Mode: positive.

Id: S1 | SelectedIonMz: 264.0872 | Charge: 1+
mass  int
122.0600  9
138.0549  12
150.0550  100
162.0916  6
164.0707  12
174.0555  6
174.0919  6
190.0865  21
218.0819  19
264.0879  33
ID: Likely formula C13H13NO5 ([M+H]+, ion C13H14NO5+). (p = 0.74). Observed at 1.3 min.
Possible structures for C13H13NO5 [M+H]+ (probability): CCC1(O)C(=O)OCc2c1cc1n(c2=O)CCC1=O, p=0.11; none of these, p=0.89
Peak formulas, by exact mass: 122.0600: C7H8NO+; 138.0549: C7H8NO2+; 150.0550: C8H8NO2+; 162.0916: C10H12NO+; 164.0707: C9H10NO2+; 174.0555: C10H8NO2+ loss of C3H6O3; 174.0919: C11H12NO+ loss of C2H2O4; 190.0865: C11H12NO2+ loss of C2H2O3; 218.0819: C12H12NO3+ loss of CH2O2; 264.0879: C13H14NO5+ (precursor)

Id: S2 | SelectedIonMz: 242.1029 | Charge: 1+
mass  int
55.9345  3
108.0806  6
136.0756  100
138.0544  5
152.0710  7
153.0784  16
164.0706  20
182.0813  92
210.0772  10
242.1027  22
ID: Likely formula C11H15NO5 ([M+H]+, ion C11H16NO5+). Likely class: Pyridines and derivatives. (p = 0.79). Observed at 1.3 min.
Possible structures for C11H15NO5 [M+H]+ (probability): COC(=O)C(O)C(O)c1cnc(OC)c(C)c1, p=0.05; COC(=O)C(O)Cc1c(CO)cnc(C)c1O (in silico), p=0.05; none of these, p=0.90
Peak formulas, by exact mass: 108.0806: C7H10N+; 136.0756: C8H10NO+; 138.0544: C7H8NO2+; 152.0710: C8H10NO2+ loss of C3H6O3; 153.0784: C8H11NO2+•; 164.0706: C9H10NO2+ loss of C2H6O3; 182.0813: C9H12NO3+ loss of C2H4O2; 242.1027: C11H16NO5+ (precursor)

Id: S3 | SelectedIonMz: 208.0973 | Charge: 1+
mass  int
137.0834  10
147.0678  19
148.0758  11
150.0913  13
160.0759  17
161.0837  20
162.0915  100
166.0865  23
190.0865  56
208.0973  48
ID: The ion is C11H14NO3+. (p = 1.00). Observed at 1.3 min.
Peak formulas, by exact mass: 137.0834: C8H11NO+•; 147.0678: C9H9NO+•; 148.0758: C9H10NO+ loss of C2H4O2; 150.0913: C9H12NO+ loss of C2H2O2; 160.0759: C10H10NO+ loss of CH4O2; 161.0837: C10H11NO+•; 162.0915: C10H12NO+ loss of CH2O2; 166.0865: C9H12NO2+ loss of C2H2O; 190.0865: C11H12NO2+ loss of H2O; 208.0973: C11H14NO3+ (precursor)

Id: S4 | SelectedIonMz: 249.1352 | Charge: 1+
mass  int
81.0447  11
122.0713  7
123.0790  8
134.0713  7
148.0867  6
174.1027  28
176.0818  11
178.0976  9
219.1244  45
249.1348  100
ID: Ion formula probably C12H17N4O2+. (p = 0.79). Observed at 1.4 min.
Peak formulas, by exact mass: 81.0447: C4H5N2+; 122.0713: C6H8N3+; 123.0790: C6H9N3+•; 134.0713: C7H8N3+; 148.0867: C8H10N3+; 174.1027: C10H12N3+ loss of C2H5NO2; 176.0818: C9H10N3O+ loss of C3H7NO; 178.0976: C9H12N3O+ loss of C3H5NO; 219.1244: C11H15N4O+ loss of CH2O; 249.1348: C12H17N4O2+ (precursor)

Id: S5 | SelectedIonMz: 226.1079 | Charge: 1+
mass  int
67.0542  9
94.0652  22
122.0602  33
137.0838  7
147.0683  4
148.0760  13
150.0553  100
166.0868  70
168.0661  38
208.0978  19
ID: Likely formula C11H15NO4 ([M+H]+, ion C11H16NO4+). Likely class: Pyridines and derivatives. (p = 0.98). Observed at 1.4 min.
Possible structures for C11H15NO4 [M+H]+ (probability): CCC1OCc2c(CO)cnc(CO)c2O1, p=0.17; CC(=O)CC(O)c1c(CO)cnc(C)c1O (in silico), p=0.11; CC1(C)OCc2c(CO)cnc(CO)c2O1, p=0.03; none of these, p=0.69
Peak formulas, by exact mass: 67.0542: C5H7+; 94.0652: C6H8N+; 122.0602: C7H8NO+; 148.0760: C9H10NO+ loss of C2H6O3; 150.0553: C8H8NO2+ loss of C3H8O2; 166.0868: C9H12NO2+ loss of C2H4O2; 168.0661: C8H10NO3+ loss of C3H6O

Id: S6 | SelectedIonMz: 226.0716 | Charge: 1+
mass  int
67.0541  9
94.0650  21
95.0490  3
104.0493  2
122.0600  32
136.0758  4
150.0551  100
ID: Likely formula C10H11NO5 ([M+H]+, ion C10H12NO5+). (p = 0.96). Observed at 1.4 min.
Peak formulas, by exact mass: 67.0541: C5H7+; 94.0650: C6H8N+; 122.0600: C7H8NO+; 150.0551: C8H8NO2+ loss of C2H4O3

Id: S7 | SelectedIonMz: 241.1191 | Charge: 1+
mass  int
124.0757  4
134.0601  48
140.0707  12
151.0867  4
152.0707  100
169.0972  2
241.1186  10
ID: Likely formula C11H16N2O4 ([M+H]+, ion C11H17N2O4+). Likely class: Pyridines and derivatives. (p = 0.97). Observed at 1.4 min.
Possible structures for C11H16N2O4 [M+H]+ (probability): Cc1ncc(CO)c(CNC(C)C(=O)O)c1O, p=0.42; Cc1ncc(CO)c(CNC(=O)C(C)O)c1O (in silico), p=0.04; none of these, p=0.54
Peak formulas, by exact mass: 124.0757: C7H10NO+; 134.0601: C8H8NO+; 140.0707: C7H10NO2+; 151.0867: C8H11N2O+ loss of C3H6O3; 152.0707: C8H10NO2+ loss of C3H7NO2; 241.1186: C11H17N2O4+ (precursor)

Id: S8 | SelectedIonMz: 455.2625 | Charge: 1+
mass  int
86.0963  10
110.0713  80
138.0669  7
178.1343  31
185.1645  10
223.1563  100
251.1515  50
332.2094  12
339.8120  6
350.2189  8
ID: Likely formula C20H34N6O6 ([M+H]+, ion C20H35N6O6+). Likely class: Polypeptides. (p = 0.99). Observed at 1.5 min.
Peak formulas, by exact mass: 86.0963: C5H12N+; 110.0713: C5H8N3+; 138.0669: C6H8N3O+; 178.1343: C10H16N3+; 185.1645: C10H21N2O+; 223.1563: C13H21NO2+•; 251.1515: C14H21NO3+•; 350.2189: C17H28N5O3+

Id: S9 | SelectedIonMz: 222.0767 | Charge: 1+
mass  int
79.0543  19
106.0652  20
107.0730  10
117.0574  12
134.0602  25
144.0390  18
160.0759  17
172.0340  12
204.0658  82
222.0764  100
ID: Likely formula C11H11NO4 ([M+H]+, ion C11H12NO4+). (p = 0.70). Observed at 1.6 min.
Peak formulas, by exact mass: 79.0543: C6H7+; 106.0652: C7H8N+; 107.0730: C7H9N+•; 117.0574: C8H7N+•; 134.0602: C8H8NO+ loss of C3H4O3; 160.0759: C10H10NO+ loss of CH2O3; 204.0658: C11H10NO3+ loss of H2O; 222.0764: C11H12NO4+ (precursor)

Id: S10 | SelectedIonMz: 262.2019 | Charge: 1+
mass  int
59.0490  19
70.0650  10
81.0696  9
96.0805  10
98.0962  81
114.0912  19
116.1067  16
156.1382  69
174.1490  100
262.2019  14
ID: The ion is C13H28NO4+. (p = 1.00). Observed at 1.7 min.
Peak formulas, by exact mass: 59.0490: C3H7O+; 70.0650: C4H8N+; 81.0696: C6H9+; 96.0805: C6H10N+; 98.0962: C6H12N+; 114.0912: C6H12NO+; 116.1067: C6H14NO+; 156.1382: C9H18NO+; 174.1490: C9H20NO2+ loss of C4H8O2; 262.2019: C13H28NO4+ (precursor)

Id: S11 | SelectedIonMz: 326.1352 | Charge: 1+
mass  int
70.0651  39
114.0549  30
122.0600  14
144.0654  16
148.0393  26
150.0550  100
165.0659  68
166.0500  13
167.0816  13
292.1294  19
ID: Likely formula C14H19N3O6 ([M+H]+, ion C14H20N3O6+). (p = 0.94). Observed at 1.7 min.
Peak formulas, by exact mass: 70.0651: C4H8N+; 114.0549: C5H8NO2+; 122.0600: C7H8NO+; 144.0654: C6H10NO3+; 148.0393: C8H6NO2+; 150.0550: C8H8NO2+; 165.0659: C8H9N2O2+; 166.0500: C8H8NO3+; 167.0816: C8H11N2O2+

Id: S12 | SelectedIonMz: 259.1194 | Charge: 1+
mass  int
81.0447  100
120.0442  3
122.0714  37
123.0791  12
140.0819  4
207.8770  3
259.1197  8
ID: Likely formula C13H14N4O2 ([M+H]+, ion C13H15N4O2+). (p = 0.75). Observed at 1.7 min.
Possible structures for C13H14N4O2 [M+H]+ (probability): Cc1ncc(CNc2ccc(C(=O)O)cc2)c(N)n1 (in silico), p=0.15; none of these, p=0.85
Peak formulas, by exact mass: 81.0447: C4H5N2+; 122.0714: C6H8N3+; 123.0791: C6H9N3+•; 140.0819: C6H10N3O+; 259.1197: C13H15N4O2+ (precursor)

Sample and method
Organism: Burkholderia
Mass spectrometer: Orbitrap ID-X
Sample: method: Orbitrap ID-X LC-MS/MS; genotype: empty vector control; extract: butanol
Dataset: Non-targeted LC-MS/MS of culture extract of heterologous lasso peptide production strains
MassIVE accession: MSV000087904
